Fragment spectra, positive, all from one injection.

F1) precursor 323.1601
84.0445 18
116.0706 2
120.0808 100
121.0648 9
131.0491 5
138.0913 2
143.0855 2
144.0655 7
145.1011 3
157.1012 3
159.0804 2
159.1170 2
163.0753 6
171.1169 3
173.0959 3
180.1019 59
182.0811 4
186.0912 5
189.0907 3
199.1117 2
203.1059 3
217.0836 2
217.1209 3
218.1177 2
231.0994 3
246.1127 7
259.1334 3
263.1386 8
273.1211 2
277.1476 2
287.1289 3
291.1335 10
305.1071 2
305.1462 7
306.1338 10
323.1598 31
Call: Composition C16H23N2O5+; not identified further. Likely class: Carboxylic acids and derivatives. RT 4.5 min.
Annotated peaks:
m/z 84.0445 C4H6NO+
m/z 120.0808 C8H10N+
m/z 121.0648 C8H9O+
m/z 131.0491 C9H7O+
m/z 144.0655 C6H10NO3+
m/z 163.0753 C10H11O2+
m/z 180.1019 C10H14NO2+
m/z 182.0811 C9H12NO3+
m/z 186.0912 C12H12NO+
m/z 246.1127 C14H16NO3+
m/z 263.1386 C14H19N2O3+
m/z 291.1335 C15H19N2O4+
m/z 306.1338 C16H20NO5+
m/z 323.1598 precursor

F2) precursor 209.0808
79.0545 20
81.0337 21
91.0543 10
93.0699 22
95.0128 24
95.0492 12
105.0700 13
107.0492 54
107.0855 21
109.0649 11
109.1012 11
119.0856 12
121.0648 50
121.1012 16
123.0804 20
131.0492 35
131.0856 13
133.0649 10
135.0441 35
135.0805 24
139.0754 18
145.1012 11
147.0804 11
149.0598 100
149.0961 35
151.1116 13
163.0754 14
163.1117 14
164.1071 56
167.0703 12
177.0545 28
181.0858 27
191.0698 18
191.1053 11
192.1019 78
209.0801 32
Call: Composition C11H13O4+; not identified further. RT 4.9 min.
Annotated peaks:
m/z 79.0545 C6H7+
m/z 81.0337 C5H5O+
m/z 91.0543 C7H7+
m/z 93.0699 C7H9+
m/z 95.0128 C5H3O2+
m/z 95.0492 C6H7O+
m/z 105.0700 C8H9+
m/z 107.0492 C7H7O+
m/z 107.0855 C8H11+
m/z 109.0649 C7H9O+
m/z 109.1012 C8H13+
m/z 119.0856 C9H11+
m/z 121.0648 C8H9O+
m/z 121.1012 C9H13+
m/z 123.0804 C8H11O+
m/z 131.0492 C9H7O+
m/z 131.0856 C10H11+
m/z 133.0649 C9H9O+
m/z 135.0441 C8H7O2+
m/z 135.0805 C9H11O+
m/z 139.0754 C8H11O2+
m/z 147.0804 C10H11O+
m/z 149.0598 C9H9O2+
m/z 163.0754 C10H11O2+
m/z 167.0703 C9H11O3+
m/z 177.0545 C10H9O3+
m/z 181.0858 C10H13O3+
m/z 191.0698 C11H11O3+
m/z 209.0801 precursor

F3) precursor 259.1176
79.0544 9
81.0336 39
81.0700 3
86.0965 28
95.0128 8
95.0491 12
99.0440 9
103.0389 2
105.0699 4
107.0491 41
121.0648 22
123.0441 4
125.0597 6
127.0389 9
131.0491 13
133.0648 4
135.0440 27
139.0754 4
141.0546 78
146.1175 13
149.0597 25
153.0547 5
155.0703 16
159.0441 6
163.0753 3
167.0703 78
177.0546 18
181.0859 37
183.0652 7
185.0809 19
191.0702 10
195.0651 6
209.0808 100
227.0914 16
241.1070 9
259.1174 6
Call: The ion is best explained as C12H19O6+. RT 4.9 min.
Annotated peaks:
m/z 79.0544 C6H7+
m/z 81.0336 C5H5O+
m/z 95.0128 C5H3O2+
m/z 95.0491 C6H7O+
m/z 99.0440 C5H7O2+
m/z 107.0491 C7H7O+
m/z 121.0648 C8H9O+
m/z 125.0597 C7H9O2+
m/z 127.0389 C6H7O3+
m/z 131.0491 C9H7O+
m/z 133.0648 C9H9O+
m/z 135.0440 C8H7O2+
m/z 141.0546 C7H9O3+
m/z 149.0597 C9H9O2+
m/z 153.0547 C8H9O3+
m/z 155.0703 C8H11O3+
m/z 159.0441 C10H7O2+
m/z 167.0703 C9H11O3+
m/z 177.0546 C10H9O3+
m/z 181.0859 C10H13O3+
m/z 183.0652 C9H11O4+
m/z 185.0809 C9H13O4+
m/z 191.0702 C11H11O3+
m/z 195.0651 C10H11O4+
m/z 209.0808 C11H13O4+
m/z 227.0914 C11H15O5+
m/z 241.1070 C12H17O5+
m/z 259.1174 precursor

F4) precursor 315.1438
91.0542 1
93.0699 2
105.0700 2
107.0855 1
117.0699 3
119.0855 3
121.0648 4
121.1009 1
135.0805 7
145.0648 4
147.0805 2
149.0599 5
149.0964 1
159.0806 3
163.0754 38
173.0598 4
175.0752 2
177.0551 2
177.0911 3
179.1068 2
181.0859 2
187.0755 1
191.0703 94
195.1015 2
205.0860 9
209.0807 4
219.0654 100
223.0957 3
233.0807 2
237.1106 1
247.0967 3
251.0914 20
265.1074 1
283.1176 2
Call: Likely formula C15H22O7 ([M+H]+, ion C15H23O7+). RT 6.8 min.
Annotated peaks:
m/z 135.0805 C9H11O+
m/z 145.0648 C10H9O+
m/z 149.0599 C9H9O2+
m/z 163.0754 C10H11O2+
m/z 205.0860 C12H13O3+
m/z 209.0807 C11H13O4+
m/z 219.0654 C12H11O4+
m/z 251.0914 C13H15O5+

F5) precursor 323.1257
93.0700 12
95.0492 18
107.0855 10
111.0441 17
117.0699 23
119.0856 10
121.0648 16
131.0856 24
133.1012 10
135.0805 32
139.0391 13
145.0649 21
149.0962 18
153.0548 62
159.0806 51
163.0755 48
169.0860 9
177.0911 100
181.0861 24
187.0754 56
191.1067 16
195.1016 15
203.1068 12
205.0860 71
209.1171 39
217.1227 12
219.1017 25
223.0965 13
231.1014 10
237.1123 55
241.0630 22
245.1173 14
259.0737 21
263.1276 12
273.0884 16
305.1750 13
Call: Composition C18H20NaO4+; not identified further. This ion alone may not settle the call. RT 7.4 min.
Annotated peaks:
m/z 93.0700 C7H9+
m/z 95.0492 C6H7O+
m/z 107.0855 C8H11+
m/z 111.0441 C6H7O2+
m/z 117.0699 C9H9+
m/z 119.0856 C9H11+
m/z 121.0648 C8H9O+
m/z 131.0856 C10H11+
m/z 133.1012 C10H13+
m/z 135.0805 C9H11O+
m/z 139.0391 C7H7O3+
m/z 145.0649 C10H9O+
m/z 149.0962 C10H13O+
m/z 153.0548 C8H9O3+
m/z 159.0806 C11H11O+
m/z 163.0755 C10H11O2+
m/z 169.0860 C9H13O3+
m/z 177.0911 C11H13O2+
m/z 181.0861 C10H13O3+
m/z 187.0754 C12H11O2+
m/z 191.1067 C12H15O2+
m/z 195.1016 C11H15O3+
m/z 203.1068 C13H15O2+
m/z 205.0860 C12H13O3+
m/z 209.1171 C12H17O3+
m/z 217.1227 C14H17O2+
m/z 219.1017 C13H15O3+
m/z 223.0965 C12H15O4+
m/z 231.1014 C14H15O3+
m/z 237.1123 C13H17O4+
m/z 245.1173 C15H17O3+
m/z 263.1276 C15H19O4+

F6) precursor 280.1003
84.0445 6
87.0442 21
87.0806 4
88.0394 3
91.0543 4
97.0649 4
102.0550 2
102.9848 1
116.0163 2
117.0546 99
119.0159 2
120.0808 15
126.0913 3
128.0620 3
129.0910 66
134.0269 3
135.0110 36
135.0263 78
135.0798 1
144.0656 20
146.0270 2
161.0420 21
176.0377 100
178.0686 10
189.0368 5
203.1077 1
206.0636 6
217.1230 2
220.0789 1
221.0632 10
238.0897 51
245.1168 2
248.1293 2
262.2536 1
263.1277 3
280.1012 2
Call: Likely formula C14H17NO3S ([M+H]+, ion C14H18NO3S+). RT 7.4 min.
Annotated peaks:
m/z 84.0445 C4H6NO+
m/z 87.0442 C4H7O2+
m/z 117.0546 C5H9O3+
m/z 120.0808 C8H10N+
m/z 129.0910 C7H13O2+
m/z 135.0110 C4H7O3S+
m/z 135.0263 C8H7S+
m/z 144.0656 C6H10NO3+
m/z 161.0420 C10H9S+
m/z 176.0377 C6H10NO3S+
m/z 178.0686 C10H12NS+
m/z 189.0368 C11H9OS+
m/z 206.0636 C11H12NOS+
m/z 221.0632 C12H13O2S+
m/z 238.0897 C12H16NO2S+
m/z 280.1012 precursor

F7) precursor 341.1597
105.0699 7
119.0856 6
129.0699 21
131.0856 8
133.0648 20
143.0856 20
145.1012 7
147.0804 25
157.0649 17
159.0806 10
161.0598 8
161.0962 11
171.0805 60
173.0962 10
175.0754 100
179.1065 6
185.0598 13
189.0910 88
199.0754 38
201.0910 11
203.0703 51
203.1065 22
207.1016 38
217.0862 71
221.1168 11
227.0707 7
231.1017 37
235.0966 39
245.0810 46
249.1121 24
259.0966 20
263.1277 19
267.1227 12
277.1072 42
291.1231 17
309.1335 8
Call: Composition C17H25O7+; not identified further. RT 7.8 min.
Annotated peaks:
m/z 105.0699 C8H9+
m/z 119.0856 C9H11+
m/z 129.0699 C10H9+
m/z 131.0856 C10H11+
m/z 133.0648 C9H9O+
m/z 143.0856 C11H11+
m/z 145.1012 C11H13+
m/z 147.0804 C10H11O+
m/z 157.0649 C11H9O+
m/z 159.0806 C11H11O+
m/z 161.0598 C10H9O2+
m/z 161.0962 C11H13O+
m/z 171.0805 C12H11O+
m/z 173.0962 C12H13O+
m/z 175.0754 C11H11O2+
m/z 179.1065 C11H15O2+
m/z 185.0598 C12H9O2+
m/z 189.0910 C12H13O2+
m/z 203.1065 C13H15O2+
m/z 207.1016 C12H15O3+
m/z 221.1168 C13H17O3+
m/z 227.0707 C14H11O3+
m/z 231.1017 C14H15O3+
m/z 235.0966 C13H15O4+
m/z 245.0810 C14H13O4+
m/z 249.1121 C14H17O4+
m/z 259.0966 C15H15O4+
m/z 263.1277 C15H19O4+
m/z 267.1227 C14H19O5+
m/z 277.1072 C15H17O5+
m/z 291.1231 C16H19O5+
m/z 309.1335 C16H21O6+

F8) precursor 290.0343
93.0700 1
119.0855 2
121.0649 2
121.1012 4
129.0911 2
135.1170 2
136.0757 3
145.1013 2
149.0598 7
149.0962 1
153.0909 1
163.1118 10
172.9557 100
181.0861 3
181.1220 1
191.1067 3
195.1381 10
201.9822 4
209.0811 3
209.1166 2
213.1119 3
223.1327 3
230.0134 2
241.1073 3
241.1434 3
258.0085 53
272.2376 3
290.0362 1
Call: Likely formula C12H13Cl2NO3 ([M+H]+, ion C12H14Cl2NO3+). RT 7.9 min.
Annotated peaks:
m/z 121.1012 C9H13+
m/z 149.0598 C9H9O2+
m/z 172.9557 C7H3Cl2O+
m/z 258.0085 C11H10Cl2NO2+
m/z 290.0362 precursor

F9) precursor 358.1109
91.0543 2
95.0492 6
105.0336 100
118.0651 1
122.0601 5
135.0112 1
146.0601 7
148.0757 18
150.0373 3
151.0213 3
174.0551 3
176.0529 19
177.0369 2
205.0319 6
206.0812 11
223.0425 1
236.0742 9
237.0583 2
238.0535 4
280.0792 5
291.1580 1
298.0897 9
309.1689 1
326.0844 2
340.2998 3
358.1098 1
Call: Likely formula C19H19NO4S ([M+H]+, ion C19H20NO4S+). RT 9.1 min.
Annotated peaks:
m/z 95.0492 C6H7O+
m/z 105.0336 C7H5O+
m/z 122.0601 C7H8NO+
m/z 146.0601 C9H8NO+
m/z 148.0757 C9H10NO+
m/z 176.0529 C10H10NS+
m/z 205.0319 C11H9O2S+
m/z 206.0812 C11H12NO3+
m/z 236.0742 C12H14NO2S+
m/z 238.0535 C11H12NO3S+
m/z 280.0792 C17H14NOS+
m/z 298.0897 C17H16NO2S+
m/z 358.1098 precursor
Structure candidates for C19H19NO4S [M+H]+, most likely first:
COC(=O)C(CSCC(=O)c1ccccc1)NC(=O)c1ccccc1 (in silico): 0.10
something else: 0.90

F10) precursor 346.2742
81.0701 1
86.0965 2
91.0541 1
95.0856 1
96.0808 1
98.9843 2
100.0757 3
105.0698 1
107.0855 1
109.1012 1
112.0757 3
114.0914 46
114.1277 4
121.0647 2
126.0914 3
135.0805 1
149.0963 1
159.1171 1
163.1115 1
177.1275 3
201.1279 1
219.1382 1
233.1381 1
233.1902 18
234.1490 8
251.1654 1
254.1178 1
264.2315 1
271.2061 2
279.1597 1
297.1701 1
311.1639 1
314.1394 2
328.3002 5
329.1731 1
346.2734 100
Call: Composition C22H36NO2+; not identified further. RT 9.4 min.
Annotated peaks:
m/z 100.0757 C5H10NO+
m/z 112.0757 C6H10NO+
m/z 114.0914 C6H12NO+
m/z 114.1277 C7H16N+
m/z 121.0647 C8H9O+
m/z 126.0914 C7H12NO+
m/z 177.1275 C12H17O+
m/z 233.1902 C16H25O+
m/z 234.1490 C14H20NO2+
m/z 271.2061 C19H27O+
m/z 346.2734 precursor

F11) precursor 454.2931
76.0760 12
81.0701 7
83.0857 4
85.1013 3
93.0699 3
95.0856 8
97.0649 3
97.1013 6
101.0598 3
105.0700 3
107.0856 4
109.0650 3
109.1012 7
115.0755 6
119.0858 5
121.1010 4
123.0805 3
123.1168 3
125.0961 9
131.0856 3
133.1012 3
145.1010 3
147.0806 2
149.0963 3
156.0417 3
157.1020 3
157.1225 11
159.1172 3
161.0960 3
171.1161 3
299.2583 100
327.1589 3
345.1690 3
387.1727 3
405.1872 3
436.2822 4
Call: Likely formula C21H44NO7P ([M+H]+, ion C21H45NO7P+). Likely class: Glycerophospholipids. RT 10.0 min.
Annotated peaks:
m/z 76.0760 C3H10NO+
m/z 81.0701 C6H9+
m/z 83.0857 C6H11+
m/z 95.0856 C7H11+
m/z 97.1013 C7H13+
m/z 107.0856 C8H11+
m/z 109.1012 C8H13+
m/z 115.0755 C6H11O2+
m/z 119.0858 C9H11+
m/z 125.0961 C8H13O+
m/z 157.1225 C9H17O2+
m/z 299.2583 C18H35O3+

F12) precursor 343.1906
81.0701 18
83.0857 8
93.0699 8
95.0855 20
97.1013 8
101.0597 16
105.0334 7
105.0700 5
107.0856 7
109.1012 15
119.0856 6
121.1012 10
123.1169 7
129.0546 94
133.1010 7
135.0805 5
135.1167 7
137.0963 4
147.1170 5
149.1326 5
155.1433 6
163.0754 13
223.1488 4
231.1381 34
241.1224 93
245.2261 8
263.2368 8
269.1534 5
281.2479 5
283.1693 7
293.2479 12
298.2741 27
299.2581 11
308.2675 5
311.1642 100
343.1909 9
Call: Likely formula C21H26O4 ([M+H]+, ion C21H27O4+). RT 10.6 min.
Annotated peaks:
m/z 81.0701 C6H9+
m/z 83.0857 C6H11+
m/z 93.0699 C7H9+
m/z 95.0855 C7H11+
m/z 97.1013 C7H13+
m/z 101.0597 C5H9O2+
m/z 105.0334 C7H5O+
m/z 105.0700 C8H9+
m/z 107.0856 C8H11+
m/z 109.1012 C8H13+
m/z 119.0856 C9H11+
m/z 121.1012 C9H13+
m/z 123.1169 C9H15+
m/z 129.0546 C6H9O3+
m/z 133.1010 C10H13+
m/z 135.0805 C9H11O+
m/z 135.1167 C10H15+
m/z 137.0963 C9H13O+
m/z 147.1170 C11H15+
m/z 149.1326 C11H17+
m/z 155.1433 C10H19O+
m/z 163.0754 C10H11O2+
m/z 223.1488 C17H19+
m/z 231.1381 C15H19O2+
m/z 241.1224 C16H17O2+
m/z 269.1534 C18H21O2+
m/z 283.1693 C19H23O2+
m/z 311.1642 C20H23O3+
m/z 343.1909 precursor

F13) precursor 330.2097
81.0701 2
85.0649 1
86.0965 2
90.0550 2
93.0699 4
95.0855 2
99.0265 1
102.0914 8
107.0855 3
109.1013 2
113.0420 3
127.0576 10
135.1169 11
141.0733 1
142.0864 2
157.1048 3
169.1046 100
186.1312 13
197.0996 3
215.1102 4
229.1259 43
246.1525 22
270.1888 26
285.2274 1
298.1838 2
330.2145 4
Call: Likely formula C17H31NO3S ([M+H]+, ion C17H32NO3S+). RT 10.6 min.
Annotated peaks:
m/z 102.0914 C5H12NO+
m/z 127.0576 C7H11S+
m/z 135.1169 C10H15+
m/z 169.1046 C10H17S+
m/z 186.1312 C10H20NS+
m/z 215.1102 C11H19O2S+
m/z 229.1259 C12H21O2S+
m/z 246.1525 C12H24NO2S+
m/z 270.1888 C15H28NOS+

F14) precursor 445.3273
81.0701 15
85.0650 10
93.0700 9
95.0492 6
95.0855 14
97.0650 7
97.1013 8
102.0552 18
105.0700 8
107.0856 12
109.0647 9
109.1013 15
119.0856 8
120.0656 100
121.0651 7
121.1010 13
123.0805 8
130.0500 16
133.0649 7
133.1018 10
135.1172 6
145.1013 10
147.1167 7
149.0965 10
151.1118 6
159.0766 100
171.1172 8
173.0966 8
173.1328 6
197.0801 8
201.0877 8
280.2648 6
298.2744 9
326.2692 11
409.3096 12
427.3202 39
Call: Likely formula C23H44N2O6 ([M+H]+, ion C23H45N2O6+). RT 10.7 min.
Annotated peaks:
m/z 81.0701 C6H9+
m/z 85.0650 C5H9O+
m/z 93.0700 C7H9+
m/z 95.0492 C6H7O+
m/z 95.0855 C7H11+
m/z 97.0650 C6H9O+
m/z 97.1013 C7H13+
m/z 102.0552 C4H8NO2+
m/z 105.0700 C8H9+
m/z 107.0856 C8H11+
m/z 109.0647 C7H9O+
m/z 109.1013 C8H13+
m/z 119.0856 C9H11+
m/z 120.0656 C4H10NO3+
m/z 121.0651 C8H9O+
m/z 121.1010 C9H13+
m/z 123.0805 C8H11O+
m/z 130.0500 C5H8NO3+
m/z 133.0649 C9H9O+
m/z 133.1018 C10H13+
m/z 135.1172 C10H15+
m/z 145.1013 C11H13+
m/z 147.1167 C11H15+
m/z 149.0965 C10H13O+
m/z 151.1118 C10H15O+
m/z 159.0766 C6H11N2O3+
m/z 171.1172 C13H15+
m/z 173.0966 C12H13O+
m/z 173.1328 C13H17+
m/z 197.0801 C10H13O4+
m/z 201.0877 C8H13N2O4+
m/z 298.2744 C18H36NO2+
m/z 326.2692 C19H36NO3+

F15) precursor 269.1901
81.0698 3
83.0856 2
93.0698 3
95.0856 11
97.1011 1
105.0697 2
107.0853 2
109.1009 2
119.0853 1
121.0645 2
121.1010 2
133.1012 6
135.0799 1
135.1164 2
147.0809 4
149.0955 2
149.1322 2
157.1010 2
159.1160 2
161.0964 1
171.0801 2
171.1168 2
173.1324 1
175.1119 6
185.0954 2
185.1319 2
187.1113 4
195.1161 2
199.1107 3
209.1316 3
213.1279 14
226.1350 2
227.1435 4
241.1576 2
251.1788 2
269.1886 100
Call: Composition C19H25O+; not identified further. RT 10.9 min.
Annotated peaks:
m/z 81.0698 C6H9+
m/z 83.0856 C6H11+
m/z 93.0698 C7H9+
m/z 95.0856 C7H11+
m/z 97.1011 C7H13+
m/z 105.0697 C8H9+
m/z 107.0853 C8H11+
m/z 109.1009 C8H13+
m/z 119.0853 C9H11+
m/z 121.0645 C8H9O+
m/z 121.1010 C9H13+
m/z 133.1012 C10H13+
m/z 135.0799 C9H11O+
m/z 135.1164 C10H15+
m/z 147.0809 C10H11O+
m/z 149.0955 C10H13O+
m/z 149.1322 C11H17+
m/z 157.1010 C12H13+
m/z 159.1160 C12H15+
m/z 161.0964 C11H13O+
m/z 171.0801 C12H11O+
m/z 171.1168 C13H15+
m/z 173.1324 C13H17+
m/z 175.1119 C12H15O+
m/z 185.0954 C13H13O+
m/z 185.1319 C14H17+
m/z 187.1113 C13H15O+
m/z 195.1161 C15H15+
m/z 213.1279 C15H17O+
m/z 226.1350 C16H18O+•
m/z 227.1435 C16H19O+
m/z 251.1788 C19H23+
m/z 269.1886 precursor

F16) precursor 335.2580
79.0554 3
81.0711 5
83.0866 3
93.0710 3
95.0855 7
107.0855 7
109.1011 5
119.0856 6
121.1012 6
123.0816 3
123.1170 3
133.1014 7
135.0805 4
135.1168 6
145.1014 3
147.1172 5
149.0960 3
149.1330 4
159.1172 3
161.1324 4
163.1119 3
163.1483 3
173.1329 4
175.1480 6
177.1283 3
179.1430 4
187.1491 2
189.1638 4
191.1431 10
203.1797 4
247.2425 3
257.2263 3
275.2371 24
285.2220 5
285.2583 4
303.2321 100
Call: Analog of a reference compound (C=C1CCC2C(C)(C)CCCC2(C)C1CCC(=CC(=O)OC)COC(C)=O); mass difference -42.0106, -C2H2O. Formula C21H34O3, [M+H]+. Treat the relationship as a lead only. RT 11.1 min.
Annotated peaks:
m/z 95.0855 C7H11+
m/z 107.0855 C8H11+
m/z 109.1011 C8H13+
m/z 119.0856 C9H11+
m/z 121.1012 C9H13+
m/z 123.1170 C9H15+
m/z 133.1014 C10H13+
m/z 135.0805 C9H11O+
m/z 135.1168 C10H15+
m/z 145.1014 C11H13+
m/z 147.1172 C11H15+
m/z 149.1330 C11H17+
m/z 159.1172 C12H15+
m/z 161.1324 C12H17+
m/z 163.1483 C12H19+
m/z 173.1329 C13H17+
m/z 175.1480 C13H19+
m/z 179.1430 C12H19O+
m/z 187.1491 C14H19+
m/z 257.2263 C19H29+
m/z 275.2371 C19H31O+
m/z 285.2220 C20H29O+
m/z 303.2321 C20H31O2+

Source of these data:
Source given for the study: environmental samples
Instrument: Q Exactive
Study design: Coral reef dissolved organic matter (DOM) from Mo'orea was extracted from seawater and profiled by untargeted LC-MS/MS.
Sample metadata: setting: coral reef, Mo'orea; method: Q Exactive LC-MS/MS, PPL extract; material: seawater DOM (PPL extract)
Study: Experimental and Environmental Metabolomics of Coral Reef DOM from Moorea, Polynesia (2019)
